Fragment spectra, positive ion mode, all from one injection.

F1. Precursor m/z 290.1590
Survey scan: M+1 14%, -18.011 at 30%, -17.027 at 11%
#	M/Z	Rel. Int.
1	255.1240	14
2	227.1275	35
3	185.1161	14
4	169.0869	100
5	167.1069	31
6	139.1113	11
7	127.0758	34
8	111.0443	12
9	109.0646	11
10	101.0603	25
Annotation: Likely formula C13H20O6 ([M+NH4]+, ion C13H24NO6+). tR 433 s. Energy setting: 30.
Candidates for C13H20O6 [M+NH4]+, with the chance of each: 0.05 6,8-dioxotridecanedioic acid, O=C(O)CCCCC(=O)CC(=O)CCCCC(=O)O; 0.03 CCC1CC(=O)OC(C)CC(=O)OC(C)CC(=O)O1; 0.03 CC(C)(CC(=O)CC(=O)CC(C)(C)C(=O)O)C(=O)O (in silico); 0.89 other
Peak assignments: m/z 101.0603 C5H9O2+; m/z 109.0646 C7H9O+; m/z 111.0443 C6H7O2+; m/z 127.0758 C7H11O2+; m/z 139.1113 C9H15O+; m/z 167.1069 C10H15O2+; m/z 169.0869 C9H13O3+; m/z 255.1240 C13H19O5+ (loss of H2O + NH3)

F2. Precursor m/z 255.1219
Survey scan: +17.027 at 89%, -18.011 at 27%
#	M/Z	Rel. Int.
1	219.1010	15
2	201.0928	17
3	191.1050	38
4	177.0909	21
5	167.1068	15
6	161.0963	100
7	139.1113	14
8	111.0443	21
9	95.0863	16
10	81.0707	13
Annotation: Likely formula C13H18O5 ([M+H]+, ion C13H19O5+). tR 476 s. Energy setting: 30.
Candidates for C13H18O5 [M+H]+, with the chance of each: 0.13 CC(=O)C(CC(=O)O)C1=C(O)CC(C)(C)CC1=O; 0.87 other
Peak assignments: m/z 81.0707 C6H9+; m/z 95.0863 C7H11+; m/z 111.0443 C6H7O2+; m/z 139.1113 C9H15O+; m/z 161.0963 C11H13O+ (loss of C2H6O4); m/z 167.1068 C10H15O2+ (loss of C3H4O3); m/z 177.0909 C11H13O2+ (loss of C2H6O3)

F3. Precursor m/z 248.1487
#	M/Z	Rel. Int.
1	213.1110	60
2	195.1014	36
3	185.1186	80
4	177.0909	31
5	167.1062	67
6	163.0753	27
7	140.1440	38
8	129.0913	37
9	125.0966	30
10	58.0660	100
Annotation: Ion formula C11H22NO5+; adduct and structure open. tR 480 s. Energy setting: 30.
Peak assignments: m/z 125.0966 C8H13O+; m/z 129.0913 C7H13O2+; m/z 163.0753 C10H11O2+ (loss of CH11NO3); m/z 177.0909 C11H13O2+ (loss of H9NO3); m/z 185.1186 C10H17O3+ (loss of CH5NO2); m/z 195.1014 C11H15O3+ (loss of 2 H2O + NH3)

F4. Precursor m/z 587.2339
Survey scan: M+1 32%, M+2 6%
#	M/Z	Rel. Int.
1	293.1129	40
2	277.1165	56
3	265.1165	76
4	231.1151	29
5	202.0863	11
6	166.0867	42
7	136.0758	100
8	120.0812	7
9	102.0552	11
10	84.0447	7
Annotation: Ion formula C28H35N4O10+; adduct and structure open. tR 437 s. Energy setting: 30.
Peak assignments: m/z 84.0447 C4H6NO+; m/z 102.0552 C4H8NO2+; m/z 120.0812 C8H10N+; m/z 136.0758 C8H10NO+; m/z 166.0867 C9H12NO2+; m/z 202.0863 C12H12NO2+

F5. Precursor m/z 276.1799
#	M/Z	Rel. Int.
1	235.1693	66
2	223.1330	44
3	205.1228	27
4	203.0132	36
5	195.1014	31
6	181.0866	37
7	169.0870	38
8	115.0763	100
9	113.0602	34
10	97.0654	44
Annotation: Ion formula C13H26NO5+; adduct and structure open. tR 454 s. Energy setting: 30.
Peak assignments: m/z 97.0654 C6H9O+; m/z 113.0602 C6H9O2+; m/z 115.0763 C6H11O2+; m/z 181.0866 C10H13O3+ (loss of C3H13NO2); m/z 195.1014 C11H15O3+ (loss of C2H11NO2); m/z 205.1228 C13H17O2+ (loss of H9NO3); m/z 223.1330 C13H19O3+ (loss of 2 H2O + NH3)

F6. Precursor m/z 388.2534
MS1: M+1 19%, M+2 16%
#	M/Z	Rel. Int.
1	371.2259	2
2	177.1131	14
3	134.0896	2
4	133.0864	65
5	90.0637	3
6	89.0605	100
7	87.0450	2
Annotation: [M+NH4]+ of C16H34O9: Octaethylene glycol, OCCOCCOCCOCCOCCOCCOCCOCCO. tR 453 s. Energy setting: 30.
Candidates for C16H34O9 [M+NH4]+, with the chance of each: 0.91 Octaethylene glycol, OCCOCCOCCOCCOCCOCCOCCOCCO; 0.09 other
Peak assignments: m/z 89.0605 C4H9O2+ (*CCOCCO); m/z 133.0864 C6H13O3+ (*CCOCCOCCO); m/z 177.1131 C8H17O4+ (*CCOCCOCCOCCO)

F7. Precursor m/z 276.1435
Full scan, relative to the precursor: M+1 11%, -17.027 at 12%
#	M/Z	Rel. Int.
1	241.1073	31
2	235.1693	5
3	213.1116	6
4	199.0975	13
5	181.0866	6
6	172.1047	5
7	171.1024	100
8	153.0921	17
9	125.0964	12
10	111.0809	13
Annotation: Likely formula C12H18O6 ([M+NH4]+, ion C12H22NO6+). tR 500 s. Energy setting: 30.
Peak assignments: m/z 111.0809 C7H11O+; m/z 125.0964 C8H13O+; m/z 153.0921 C9H13O2+; m/z 171.1024 C9H15O3+; m/z 181.0866 C10H13O3+ (loss of C2H9NO3); m/z 199.0975 C10H15O4+ (loss of C2H7NO2); m/z 241.1073 C12H17O5+ (loss of H2O + NH3)

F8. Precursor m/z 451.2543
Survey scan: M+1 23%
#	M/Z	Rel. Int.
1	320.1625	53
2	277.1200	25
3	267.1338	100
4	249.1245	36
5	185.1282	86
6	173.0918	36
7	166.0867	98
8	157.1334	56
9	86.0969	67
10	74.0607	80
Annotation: Likely formula C22H34N4O6 ([M+H]+, ion C22H35N4O6+). tR 497 s. Energy setting: 30.
Peak assignments: m/z 74.0607 C3H8NO+; m/z 86.0969 C5H12N+; m/z 157.1334 C8H17N2O+; m/z 166.0867 C9H12NO2+; m/z 173.0918 C7H13N2O3+; m/z 185.1282 C9H17N2O2+; m/z 249.1245 C13H17N2O3+; m/z 267.1338 C13H19N2O4+; m/z 277.1200 C14H17N2O4+; m/z 320.1625 C16H22N3O4+

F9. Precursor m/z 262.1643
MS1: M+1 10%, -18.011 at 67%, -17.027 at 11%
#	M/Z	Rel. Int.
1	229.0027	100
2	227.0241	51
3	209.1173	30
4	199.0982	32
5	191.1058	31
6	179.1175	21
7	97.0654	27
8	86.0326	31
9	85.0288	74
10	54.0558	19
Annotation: [M+H]+ of CAR 5:0;O, C12H23NO5 (rule-based lipid annotation). The places of the oxygens and of any double bond are not determined. tR 458 s. Energy setting: 30.
Peak assignments: m/z 85.0288 C4H5O2+; m/z 97.0654 C6H9O+; m/z 209.1173 C12H17O3+ (loss of 2 H2O + NH3)

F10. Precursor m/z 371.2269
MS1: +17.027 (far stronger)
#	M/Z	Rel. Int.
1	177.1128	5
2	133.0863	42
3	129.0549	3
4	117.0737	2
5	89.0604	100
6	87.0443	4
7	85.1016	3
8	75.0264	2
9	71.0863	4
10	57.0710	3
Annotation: [M+H]+ of C16H34O9: Octaethylene glycol, OCCOCCOCCOCCOCCOCCOCCOCCO. tR 444 s. Energy setting: 30.
Candidates for C16H34O9 [M+H]+, with the chance of each: 0.90 Octaethylene glycol, OCCOCCOCCOCCOCCOCCOCCOCCO; 0.10 other
Peak assignments: m/z 89.0604 C4H9O2+ (*CCOCCO); m/z 133.0863 C6H13O3+ (*CCOCCOCCO); m/z 177.1128 C8H17O4+ (*CCOCCOCCOCCO)

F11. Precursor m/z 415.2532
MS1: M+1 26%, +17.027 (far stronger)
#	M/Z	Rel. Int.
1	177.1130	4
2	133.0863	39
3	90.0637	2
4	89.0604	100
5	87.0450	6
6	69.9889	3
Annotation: C18H38O10, [M+H]+: Nonaethylene glycol or an isomer (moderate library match). OCCOCCOCCOCCOCCOCCOCCOCCOCCO. tR 473 s. Energy setting: 30.
Peak assignments: m/z 87.0450 C4H7O2+; m/z 89.0604 C4H9O2+; m/z 133.0863 C6H13O3+; m/z 177.1130 C8H17O4+

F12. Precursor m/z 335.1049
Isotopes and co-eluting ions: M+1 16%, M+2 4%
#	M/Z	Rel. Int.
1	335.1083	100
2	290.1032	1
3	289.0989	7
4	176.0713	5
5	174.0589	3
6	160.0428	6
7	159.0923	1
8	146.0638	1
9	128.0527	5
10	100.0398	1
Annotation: Level 2: Penicillin G | C16H18N2O4S | [M+H]+ | C1(C(=O)O)N2C(=O)C(NC(=O)Cc3ccccc3)C2SC1(C)C. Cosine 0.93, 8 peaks. tR 466 s. Energy setting: 30.
Peak assignments: m/z 100.0398 C4H6NO2+; m/z 128.0527 C6H10NS+; m/z 146.0638 C6H12NOS+; m/z 159.0923 C10H11N2+; m/z 160.0428 C6H10NO2S+; m/z 174.0589 C7H12NO2S+; m/z 176.0713 C10H10NO2+; m/z 335.1083 C16H19N2O4S+ precursor

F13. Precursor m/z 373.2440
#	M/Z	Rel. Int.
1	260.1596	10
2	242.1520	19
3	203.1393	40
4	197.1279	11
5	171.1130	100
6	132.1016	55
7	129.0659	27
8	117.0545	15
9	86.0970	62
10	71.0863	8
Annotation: Likely formula C17H32N4O5 ([M+H]+, ion C17H33N4O5+). tR 475 s. Energy setting: 30.
Peak assignments: m/z 71.0863 C5H11+; m/z 86.0970 C5H12N+; m/z 117.0545 C5H9O3+; m/z 129.0659 C5H9N2O2+; m/z 132.1016 C6H14NO2+; m/z 171.1130 C8H15N2O2+; m/z 203.1393 C9H19N2O3+

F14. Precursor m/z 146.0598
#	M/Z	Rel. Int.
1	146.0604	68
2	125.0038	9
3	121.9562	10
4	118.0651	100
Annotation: Ion formula C9H8NO+; adduct and structure open. tR 499 s. Energy setting: 30.
Peak assignments: m/z 118.0651 C8H8N+ (loss of CO); m/z 146.0604 C9H8NO+ precursor

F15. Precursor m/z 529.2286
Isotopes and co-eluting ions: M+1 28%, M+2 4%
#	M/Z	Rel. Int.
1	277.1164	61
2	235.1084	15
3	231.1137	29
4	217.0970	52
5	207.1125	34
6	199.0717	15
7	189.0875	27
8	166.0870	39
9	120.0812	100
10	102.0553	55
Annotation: Likely formula C26H32N4O8 ([M+H]+, ion C26H33N4O8+). tR 496 s. Energy setting: 30.
Candidates for C26H32N4O8 [M+H]+, with the chance of each: 0.07 NC(Cc1ccccc1)C(=O)NC(CO)C(=O)NC(CCC(=O)O)C(=O)NC(Cc1ccccc1)C(=O)O (in silico); 0.04 NC(CCC(=O)O)C(=O)NC(Cc1ccccc1)C(=O)NC(CO)C(=O)NC(Cc1ccccc1)C(=O)O (in silico); 0.03 NC(Cc1ccccc1)C(=O)NC(CCC(=O)O)C(=O)NC(CO)C(=O)NC(Cc1ccccc1)C(=O)O (in silico); 0.86 other
Peak assignments: m/z 102.0553 C4H8NO2+; m/z 120.0812 C8H10N+; m/z 166.0870 C9H12NO2+; m/z 189.0875 C7H13N2O4+; m/z 199.0717 C8H11N2O4+; m/z 207.1125 C11H15N2O2+; m/z 217.0970 C12H13N2O2+; m/z 231.1137 C13H15N2O2+; m/z 235.1084 C12H15N2O3+

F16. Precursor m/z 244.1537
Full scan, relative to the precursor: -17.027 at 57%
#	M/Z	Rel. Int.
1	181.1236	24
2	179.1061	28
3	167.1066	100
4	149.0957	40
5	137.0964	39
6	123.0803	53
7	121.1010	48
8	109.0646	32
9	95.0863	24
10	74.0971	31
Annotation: Ion formula C12H22NO4+; adduct and structure open. tR 456 s. Energy setting: 30.
Peak assignments: m/z 95.0863 C7H11+; m/z 109.0646 C7H9O+; m/z 121.1010 C9H13+; m/z 123.0803 C8H11O+; m/z 137.0964 C9H13O+; m/z 149.0957 C10H13O+ (loss of C2H9NO3); m/z 167.1066 C10H15O2+ (loss of C2H7NO2); m/z 181.1236 C11H17O2+ (loss of CH5NO2)

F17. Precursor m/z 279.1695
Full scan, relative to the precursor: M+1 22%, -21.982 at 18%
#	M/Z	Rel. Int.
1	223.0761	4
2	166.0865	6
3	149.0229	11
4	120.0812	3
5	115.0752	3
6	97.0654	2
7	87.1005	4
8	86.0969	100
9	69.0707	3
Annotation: Likely formula C15H22N2O3 ([M+H]+, ion C15H23N2O3+). Likely class: Carboxylic acids and derivatives. tR 456 s. Energy setting: 30.
Candidates for C15H22N2O3 [M+H]+, with the chance of each: 0.17 H-Ile-Phe, CCC(C)C(N)C(=O)NC(Cc1ccccc1)C(=O)O; 0.06 H-Leu-Phe-OH, CC(C)CC(N)C(=O)NC(Cc1ccccc1)C(=O)O; 0.77 other
Peak assignments: m/z 86.0969 C5H12N+; m/z 149.0229 C8H5O3+; m/z 166.0865 C9H12NO2+

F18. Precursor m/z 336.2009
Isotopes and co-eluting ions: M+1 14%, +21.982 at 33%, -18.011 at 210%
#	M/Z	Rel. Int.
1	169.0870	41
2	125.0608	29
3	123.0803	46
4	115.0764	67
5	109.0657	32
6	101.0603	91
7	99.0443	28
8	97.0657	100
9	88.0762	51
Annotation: Ion formula C15H30NO7+; adduct and structure open. tR 493 s. Energy setting: 30.
Peak assignments: m/z 97.0657 C6H9O+; m/z 99.0443 C5H7O2+; m/z 101.0603 C5H9O2+; m/z 109.0657 C7H9O+; m/z 115.0764 C6H11O2+; m/z 123.0803 C8H11O+; m/z 125.0608 C7H9O2+; m/z 169.0870 C9H13O3+

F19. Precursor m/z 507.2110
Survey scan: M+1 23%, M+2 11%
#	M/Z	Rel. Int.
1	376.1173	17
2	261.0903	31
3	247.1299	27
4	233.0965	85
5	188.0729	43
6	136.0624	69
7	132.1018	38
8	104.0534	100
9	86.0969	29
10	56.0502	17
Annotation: Likely formula C20H34N4O9S ([M+H]+, ion C20H35N4O9S+). tR 426 s. Energy setting: 30.
Candidates for C20H34N4O9S [M+H]+, with the chance of each: 0.07 CSCCC(N)C(=O)NC(CCC(=O)O)C(=O)NC(CC(=O)O)C(=O)NC(CC(C)C)C(=O)O (in silico); 0.05 CCC(C)C(NC(=O)C(CC(=O)O)NC(=O)C(CCC(=O)O)NC(=O)C(N)CCSC)C(=O)O (in silico); 0.88 other
Peak assignments: m/z 56.0502 C3H6N+; m/z 86.0969 C5H12N+; m/z 104.0534 C4H10NS+; m/z 132.1018 C6H14NO2+; m/z 247.1299 C10H19N2O5+; m/z 376.1173 C14H22N3O7S+

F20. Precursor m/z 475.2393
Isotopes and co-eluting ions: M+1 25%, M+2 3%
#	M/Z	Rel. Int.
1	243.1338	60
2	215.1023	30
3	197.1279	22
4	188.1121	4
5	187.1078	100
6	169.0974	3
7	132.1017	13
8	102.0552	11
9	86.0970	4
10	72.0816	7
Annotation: Ion formula C20H35N4O9+; adduct and structure open. tR 491 s. Energy setting: 30.
Peak assignments: m/z 72.0816 C4H10N+; m/z 102.0552 C4H8NO2+; m/z 132.1017 C6H14NO2+; m/z 187.1078 C8H15N2O3+; m/z 243.1338 C11H19N2O4+

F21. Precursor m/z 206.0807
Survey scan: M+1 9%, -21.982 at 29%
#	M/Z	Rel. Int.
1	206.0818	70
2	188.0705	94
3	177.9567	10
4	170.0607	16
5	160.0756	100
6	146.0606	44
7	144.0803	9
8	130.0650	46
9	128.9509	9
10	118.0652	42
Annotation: C11H11NO3, seen as [M+H]+. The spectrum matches Indolelactic acid, O=C(O)C(O)Cc1c[nH]c2ccccc12 (MSI level 2). No standard was run, so an isomer is possible. tR 474 s. Energy setting: 30.
Peak assignments: m/z 118.0652 C8H8N+ (*c1c[nH]c2ccccc12); m/z 130.0650 C9H8N+ indolylmethyl (quinolinium); m/z 146.0606 C9H8NO+ (loss of C2H4O2); m/z 160.0756 C10H10NO+ (loss of CH2O2); m/z 170.0607 C11H8NO+ (loss of 2 H2O); m/z 188.0705 C11H10NO2+ (loss of H2O); m/z 206.0818 C11H12NO3+ precursor

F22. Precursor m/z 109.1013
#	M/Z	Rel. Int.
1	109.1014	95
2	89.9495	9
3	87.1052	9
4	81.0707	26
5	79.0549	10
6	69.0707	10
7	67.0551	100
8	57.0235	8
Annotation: Ion formula C8H13+; adduct and structure open. tR 464 s. Energy setting: 30.
Peak assignments: m/z 67.0551 C5H7+ (loss of C3H6); m/z 69.0707 C5H9+ (loss of C3H4); m/z 79.0549 C6H7+ (loss of C2H6); m/z 81.0707 C6H9+ (loss of C2H4); m/z 109.1014 C8H13+ precursor

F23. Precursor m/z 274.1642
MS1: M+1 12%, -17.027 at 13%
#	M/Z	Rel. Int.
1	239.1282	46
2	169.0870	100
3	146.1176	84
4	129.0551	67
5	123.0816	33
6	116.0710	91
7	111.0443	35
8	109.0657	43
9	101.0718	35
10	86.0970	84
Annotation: Tentative composition C13H24NO5+. tR 429 s. Energy setting: 30.
Peak assignments: m/z 86.0970 C5H12N+; m/z 109.0657 C7H9O+; m/z 111.0443 C6H7O2+; m/z 116.0710 C5H10NO2+; m/z 123.0816 C8H11O+; m/z 129.0551 C6H9O3+; m/z 146.1176 C7H16NO2+; m/z 169.0870 C9H13O3+; m/z 239.1282 C13H19O4+ (loss of H2O + NH3)

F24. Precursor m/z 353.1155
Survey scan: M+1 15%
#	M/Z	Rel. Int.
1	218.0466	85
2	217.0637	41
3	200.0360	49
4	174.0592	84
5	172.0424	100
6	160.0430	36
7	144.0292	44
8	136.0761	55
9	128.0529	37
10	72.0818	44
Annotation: Likely formula C16H20N2O5S ([M+H]+, ion C16H21N2O5S+). tR 460 s. Energy setting: 30.
Candidates for C16H20N2O5S [M+H]+, with the chance of each: 0.43 Benzylpenicilloic acid, CC1(C)SC(C(NC(=O)Cc2ccccc2)C(=O)O)NC1C(=O)O; 0.10 CC1(C)C(C(=O)O)N2C(=O)C(NC(=O)Cc3ccccc3)C2[SH]1O; 0.03 CC(C)(S)C(NC=C(NC(=O)Cc1ccccc1)C(=O)O)C(=O)O; 0.44 other
Peak assignments: m/z 72.0818 C4H10N+; m/z 128.0529 C6H10NS+; m/z 136.0761 C8H10NO+; m/z 144.0292 C5H6NO4+; m/z 160.0430 C6H10NO2S+; m/z 172.0424 C7H10NO2S+; m/z 174.0592 C7H12NO2S+

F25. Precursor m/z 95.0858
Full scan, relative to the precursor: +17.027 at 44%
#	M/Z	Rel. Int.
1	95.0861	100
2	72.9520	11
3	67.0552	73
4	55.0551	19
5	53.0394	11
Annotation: Ion formula C7H11+; adduct and structure open. tR 457 s. Energy setting: 30.
Peak assignments: m/z 53.0394 C4H5+ (loss of C3H6); m/z 55.0551 C4H7+ (loss of C3H4); m/z 67.0552 C5H7+ (loss of C2H4); m/z 95.0861 C7H11+ precursor

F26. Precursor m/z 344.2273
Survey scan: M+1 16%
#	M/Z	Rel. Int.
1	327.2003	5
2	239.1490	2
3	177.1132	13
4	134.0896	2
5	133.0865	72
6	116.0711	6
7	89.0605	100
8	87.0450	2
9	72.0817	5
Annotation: [M+NH4]+ of C14H30O8: heptaethylene glycol, OCCOCCOCCOCCOCCOCCOCCO. tR 417 s. Energy setting: 30.
Candidates for C14H30O8 [M+NH4]+, with the chance of each: 0.96 heptaethylene glycol, OCCOCCOCCOCCOCCOCCOCCO; 0.04 other
Peak assignments: m/z 89.0605 C4H9O2+ (*CCOCCO); m/z 133.0865 C6H13O3+ (*CCOCCOCCO); m/z 177.1132 C8H17O4+ (*CCOCCOCCOCCO)

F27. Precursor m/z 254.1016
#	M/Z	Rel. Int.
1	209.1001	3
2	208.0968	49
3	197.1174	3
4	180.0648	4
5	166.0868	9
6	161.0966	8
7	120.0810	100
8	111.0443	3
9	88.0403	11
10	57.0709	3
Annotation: Likely formula C12H15NO5 ([M+H]+, ion C12H16NO5+). Likely class: Carboxylic acids and derivatives. tR 436 s. Energy setting: 30.
Candidates for C12H15NO5 [M+H]+, with the chance of each: 0.14 O=C(NC(Cc1ccccc1)C(=O)O)C(O)CO (in silico); 0.86 other
Peak assignments: m/z 88.0403 C3H6NO2+; m/z 120.0810 C8H10N+; m/z 161.0966 C11H13O+ (loss of CH3NO4); m/z 166.0868 C9H12NO2+ (loss of C3H4O3); m/z 208.0968 C11H14NO3+ (loss of CH2O2)

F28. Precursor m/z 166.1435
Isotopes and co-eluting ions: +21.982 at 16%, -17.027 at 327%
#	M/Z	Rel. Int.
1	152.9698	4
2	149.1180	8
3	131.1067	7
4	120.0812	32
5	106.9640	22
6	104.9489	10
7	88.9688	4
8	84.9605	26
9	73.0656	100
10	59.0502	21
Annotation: Likely formula C7H16O3 ([M+NH4]+, ion C7H20NO3+). tR 421 s. Energy setting: 30.
Peak assignments: m/z 59.0502 C3H7O+; m/z 73.0656 C4H9O+ (loss of C3H11NO2); m/z 131.1067 C7H15O2+ (loss of H2O + NH3); m/z 149.1180 C7H17O3+ (loss of NH3)

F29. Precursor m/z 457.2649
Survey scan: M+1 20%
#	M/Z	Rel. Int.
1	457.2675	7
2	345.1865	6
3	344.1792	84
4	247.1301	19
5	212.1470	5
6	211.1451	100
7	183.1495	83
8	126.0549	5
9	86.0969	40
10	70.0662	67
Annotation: Likely formula C21H36N4O7 ([M+H]+, ion C21H37N4O7+). tR 431 s. Energy setting: 30.
Peak assignments: m/z 70.0662 C4H8N+; m/z 86.0969 C5H12N+; m/z 126.0549 C6H8NO2+; m/z 183.1495 C10H19N2O+; m/z 211.1451 C11H19N2O2+; m/z 247.1301 C10H19N2O5+; m/z 457.2675 C21H37N4O7+ precursor

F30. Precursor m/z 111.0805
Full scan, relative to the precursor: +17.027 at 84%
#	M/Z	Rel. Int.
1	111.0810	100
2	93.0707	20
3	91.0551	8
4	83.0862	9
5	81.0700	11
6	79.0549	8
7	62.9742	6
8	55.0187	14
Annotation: Likely formula C7H10O ([M+H]+, ion C7H11O+). tR 475 s. Energy setting: 30.
Peak assignments: m/z 55.0187 C3H3O+ (loss of C4H8); m/z 79.0549 C6H7+ (loss of CH4O); m/z 81.0700 C6H9+ (loss of CH2O); m/z 83.0862 C6H11+ (loss of CO); m/z 93.0707 C7H9+ (loss of H2O); m/z 111.0810 C7H11O+ precursor

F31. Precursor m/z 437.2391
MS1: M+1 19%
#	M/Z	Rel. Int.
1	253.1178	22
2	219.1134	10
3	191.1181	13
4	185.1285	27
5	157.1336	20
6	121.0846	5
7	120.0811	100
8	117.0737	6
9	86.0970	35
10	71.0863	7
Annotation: Likely formula C21H32N4O6 ([M+H]+, ion C21H33N4O6+). tR 455 s. Energy setting: 30.
Peak assignments: m/z 71.0863 C5H11+; m/z 86.0970 C5H12N+; m/z 120.0811 C8H10N+; m/z 157.1336 C8H17N2O+; m/z 185.1285 C9H17N2O2+; m/z 191.1181 C11H15N2O+; m/z 219.1134 C12H15N2O2+

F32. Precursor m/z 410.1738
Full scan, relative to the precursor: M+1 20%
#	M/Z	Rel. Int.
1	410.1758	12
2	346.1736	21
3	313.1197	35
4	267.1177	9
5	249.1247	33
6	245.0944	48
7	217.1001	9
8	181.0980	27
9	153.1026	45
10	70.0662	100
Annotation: Likely formula C19H27N3O5S ([M+H]+, ion C19H28N3O5S+). tR 485 s. Energy setting: 30.
Candidates for C19H27N3O5S [M+H]+, with the chance of each: 0.22 CS(=O)CCC(NC(=O)C1CCCN1)C(=O)NC(Cc1ccccc1)C(=O)O (in silico); 0.78 other
Peak assignments: m/z 70.0662 C4H8N+; m/z 153.1026 C8H13N2O+; m/z 181.0980 C9H13N2O2+; m/z 249.1247 C13H17N2O3+; m/z 267.1177 C13H19N2O2S+; m/z 313.1197 C17H17N2O4+ (loss of C2H11NOS); m/z 410.1758 C19H28N3O5S+ precursor

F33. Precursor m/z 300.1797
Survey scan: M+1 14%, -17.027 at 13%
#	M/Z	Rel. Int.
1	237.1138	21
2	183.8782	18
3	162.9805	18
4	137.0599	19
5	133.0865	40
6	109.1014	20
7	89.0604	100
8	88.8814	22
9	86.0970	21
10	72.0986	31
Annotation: Ion formula C15H26NO5+; adduct and structure open. tR 436 s. Energy setting: 30.
Peak assignments: m/z 86.0970 C5H12N+; m/z 89.0604 C4H9O2+; m/z 109.1014 C8H13+; m/z 133.0865 C6H13O3+; m/z 137.0599 C8H9O2+; m/z 237.1138 C13H17O4+ (loss of C2H9NO)

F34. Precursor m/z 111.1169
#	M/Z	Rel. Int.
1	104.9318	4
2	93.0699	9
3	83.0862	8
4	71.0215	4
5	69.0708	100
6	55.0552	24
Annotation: Ion formula C8H15+; adduct and structure open. tR 488 s. Energy setting: 30.
Peak assignments: m/z 55.0552 C4H7+ (loss of C4H8); m/z 69.0708 C5H9+ (loss of C3H6); m/z 83.0862 C6H11+ (loss of C2H4)

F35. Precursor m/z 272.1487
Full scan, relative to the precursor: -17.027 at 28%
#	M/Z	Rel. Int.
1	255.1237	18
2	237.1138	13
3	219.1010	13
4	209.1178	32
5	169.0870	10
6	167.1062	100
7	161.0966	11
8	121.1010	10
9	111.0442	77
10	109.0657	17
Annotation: Likely formula C13H18O5 ([M+NH4]+, ion C13H22NO5+). tR 446 s. Energy setting: 30.
Peak assignments: m/z 109.0657 C7H9O+; m/z 111.0442 C6H7O2+; m/z 121.1010 C9H13+; m/z 161.0966 C11H13O+; m/z 167.1062 C10H15O2+; m/z 169.0870 C9H13O3+; m/z 209.1178 C12H17O3+ (loss of CH5NO2); m/z 237.1138 C13H17O4+ (loss of H2O + NH3); m/z 255.1237 C13H19O5+ (loss of NH3)

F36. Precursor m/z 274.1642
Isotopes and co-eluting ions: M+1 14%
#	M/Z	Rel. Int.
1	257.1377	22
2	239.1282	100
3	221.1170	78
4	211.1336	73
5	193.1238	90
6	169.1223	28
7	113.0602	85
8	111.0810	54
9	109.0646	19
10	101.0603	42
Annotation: Likely formula C13H20O5 ([M+NH4]+, ion C13H24NO5+). tR 479 s. Energy setting: 30.
Candidates for C13H20O5 [M+NH4]+, with the chance of each: 0.37 CC1CC(C)(C2OC(=O)C(C)C(O)C2C)OC1=O; 0.08 CC(=O)C1(C)CC2(O)CC(C)(C(C)=O)OC2(C)O1; 0.55 other
Peak assignments: m/z 101.0603 C5H9O2+; m/z 109.0646 C7H9O+; m/z 111.0810 C7H11O+; m/z 113.0602 C6H9O2+; m/z 169.1223 C10H17O2+; m/z 193.1238 C12H17O2+ (loss of CH7NO3); m/z 211.1336 C12H19O3+ (loss of CH5NO2); m/z 221.1170 C13H17O3+ (loss of 2 H2O + NH3); m/z 239.1282 C13H19O4+ (loss of H2O + NH3)

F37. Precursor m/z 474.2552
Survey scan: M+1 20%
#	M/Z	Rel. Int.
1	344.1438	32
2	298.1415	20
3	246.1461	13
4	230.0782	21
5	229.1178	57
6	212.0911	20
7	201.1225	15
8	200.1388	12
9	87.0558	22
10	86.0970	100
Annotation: Ion formula C20H36N5O8+; adduct and structure open. tR 421 s. Energy setting: 30.
Peak assignments: m/z 86.0970 C5H12N+; m/z 87.0558 C3H7N2O+; m/z 212.0911 C8H12N4O3+•; m/z 229.1178 C8H15N5O3+•; m/z 230.0782 C8H12N3O5+; m/z 246.1461 C10H20N3O4+; m/z 298.1415 C13H20N3O5+

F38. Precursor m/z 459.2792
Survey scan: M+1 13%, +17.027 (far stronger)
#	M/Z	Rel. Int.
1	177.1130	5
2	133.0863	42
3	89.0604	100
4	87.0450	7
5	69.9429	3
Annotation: [M+H]+ of C20H42O11: decaethylene glycol, OCCOCCOCCOCCOCCOCCOCCOCCOCCOCCO. tR 497 s. Energy setting: 30.
Candidates for C20H42O11 [M+H]+, with the chance of each: 0.91 decaethylene glycol, OCCOCCOCCOCCOCCOCCOCCOCCOCCOCCO; 0.09 other
Peak assignments: m/z 87.0450 C4H7O2+; m/z 89.0604 C4H9O2+ (*CCOCCO); m/z 133.0863 C6H13O3+ (*CCOCCOCCO); m/z 177.1130 C8H17O4+ (*CCOCCOCCOCCO)

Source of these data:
Organism: Homo sapiens
Mass spectrometer: Agilent 6545 QTOF
Extract: 80% methanol
Strain: MDA-MB-231
Genotype: control (empty vector)
Material: breast cancer cells
Sample: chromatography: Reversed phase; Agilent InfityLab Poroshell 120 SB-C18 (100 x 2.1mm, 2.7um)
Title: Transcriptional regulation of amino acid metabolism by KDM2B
